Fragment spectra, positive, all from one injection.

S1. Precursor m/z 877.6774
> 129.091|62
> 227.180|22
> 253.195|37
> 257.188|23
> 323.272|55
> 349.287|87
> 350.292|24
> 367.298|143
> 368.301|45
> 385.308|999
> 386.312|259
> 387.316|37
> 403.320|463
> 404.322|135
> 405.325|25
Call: Composition C52H93O10+; not identified further. Retention 4.9 min.
Possible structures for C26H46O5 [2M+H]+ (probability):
  CC(O)C(O)CCC(C)C1CCC2C3C(O)CC4CC(O)CCC4(C)C3CC(O)C12C, p=0.21
  CC(CCC(O)CCO)C1CCC2C3C(O)CC4CC(O)CCC4(C)C3CC(O)C12C, p=0.11
  not listed, p=0.68

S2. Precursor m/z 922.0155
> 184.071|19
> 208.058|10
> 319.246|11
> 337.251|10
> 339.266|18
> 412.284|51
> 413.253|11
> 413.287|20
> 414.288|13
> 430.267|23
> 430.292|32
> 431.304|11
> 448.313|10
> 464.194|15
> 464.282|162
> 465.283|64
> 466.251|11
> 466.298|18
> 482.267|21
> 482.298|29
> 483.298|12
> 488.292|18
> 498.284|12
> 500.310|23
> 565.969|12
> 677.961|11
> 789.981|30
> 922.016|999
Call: No confident match or formula. Retention 4.7 min.

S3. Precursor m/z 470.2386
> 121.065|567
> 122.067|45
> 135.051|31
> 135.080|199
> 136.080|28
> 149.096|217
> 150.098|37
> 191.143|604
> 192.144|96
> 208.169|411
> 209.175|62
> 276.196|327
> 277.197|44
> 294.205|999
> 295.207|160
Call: Likely formula C23H35NO9 ([M+H]+, ion C23H36NO9+). Retention 4.1 min.

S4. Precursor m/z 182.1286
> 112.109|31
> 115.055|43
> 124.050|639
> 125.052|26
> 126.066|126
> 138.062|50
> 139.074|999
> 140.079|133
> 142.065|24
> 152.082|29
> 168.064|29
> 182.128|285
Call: Likely formula C9H15N3O ([M+H]+, ion C9H16N3O+). Retention 3.5 min.

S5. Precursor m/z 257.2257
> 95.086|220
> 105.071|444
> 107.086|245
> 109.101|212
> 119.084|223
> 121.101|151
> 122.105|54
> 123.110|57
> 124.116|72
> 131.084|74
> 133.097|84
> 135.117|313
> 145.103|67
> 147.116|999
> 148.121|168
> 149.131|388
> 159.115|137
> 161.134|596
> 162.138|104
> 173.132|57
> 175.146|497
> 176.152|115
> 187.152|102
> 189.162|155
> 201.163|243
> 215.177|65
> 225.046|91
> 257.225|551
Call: Composition C19H29+; not identified further. Retention 4.8 min.
Possible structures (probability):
  Androstane-3,17-diol, CC12CCC3C(CCC4CC(O)CCC43C)C1CCC2O as [M+H-2H2O]+, p=0.16
  CC12CCCC1C1CC=C3CC(O)CCC3(C)C1CC2 as [M+H-H2O]+, p=0.09
  CC12CCCC=C1CCC1C2CCC2(C)C(O)CCC12 as [M+H-H2O]+, p=0.09
  not listed, p=0.66

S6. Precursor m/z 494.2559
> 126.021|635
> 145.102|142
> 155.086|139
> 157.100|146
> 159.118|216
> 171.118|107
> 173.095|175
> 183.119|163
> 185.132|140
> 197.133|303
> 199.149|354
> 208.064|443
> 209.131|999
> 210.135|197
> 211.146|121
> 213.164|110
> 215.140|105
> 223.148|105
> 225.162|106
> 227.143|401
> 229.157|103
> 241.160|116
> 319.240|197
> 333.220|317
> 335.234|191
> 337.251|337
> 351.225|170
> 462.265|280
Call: Level 3: related to the [M+H-2H2O]+ ion of Taurocholic acid, CC(CCC(O)=NCCS(=O)(=O)O)C1CCC2C3C(O)CC4CC(O)CCC4(C)C3CC(O)C12C, with +O -H2 (+13.9793 Da). That gives C26H40NO6S+. The scaffold is a hypothesis. Retention 3.9 min.

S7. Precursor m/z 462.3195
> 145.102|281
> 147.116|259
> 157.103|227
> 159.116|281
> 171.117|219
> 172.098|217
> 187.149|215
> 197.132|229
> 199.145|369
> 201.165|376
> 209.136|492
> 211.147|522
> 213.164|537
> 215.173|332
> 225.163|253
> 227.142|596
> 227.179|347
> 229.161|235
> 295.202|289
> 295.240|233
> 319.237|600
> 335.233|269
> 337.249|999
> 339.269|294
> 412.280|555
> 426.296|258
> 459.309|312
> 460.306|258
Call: Composition C27H44NO5+; not identified further. Retention 4.9 min.

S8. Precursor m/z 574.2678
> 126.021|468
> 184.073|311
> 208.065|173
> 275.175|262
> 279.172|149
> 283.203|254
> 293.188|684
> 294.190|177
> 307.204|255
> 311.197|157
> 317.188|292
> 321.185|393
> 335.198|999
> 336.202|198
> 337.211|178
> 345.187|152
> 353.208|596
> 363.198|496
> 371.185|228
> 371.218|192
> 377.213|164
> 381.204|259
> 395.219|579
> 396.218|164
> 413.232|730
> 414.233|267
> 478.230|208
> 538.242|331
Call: Unassigned. Retention 3.8 min.

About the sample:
Source given for the study: animalia
Instrument: maXis
Preparation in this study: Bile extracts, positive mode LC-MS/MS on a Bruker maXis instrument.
Method: positive mode LC-MS/MS, maXis
Material: bile
Dataset: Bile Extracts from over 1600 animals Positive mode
Keywords: Bile Acids, Animals, Bile Salts
MassIVE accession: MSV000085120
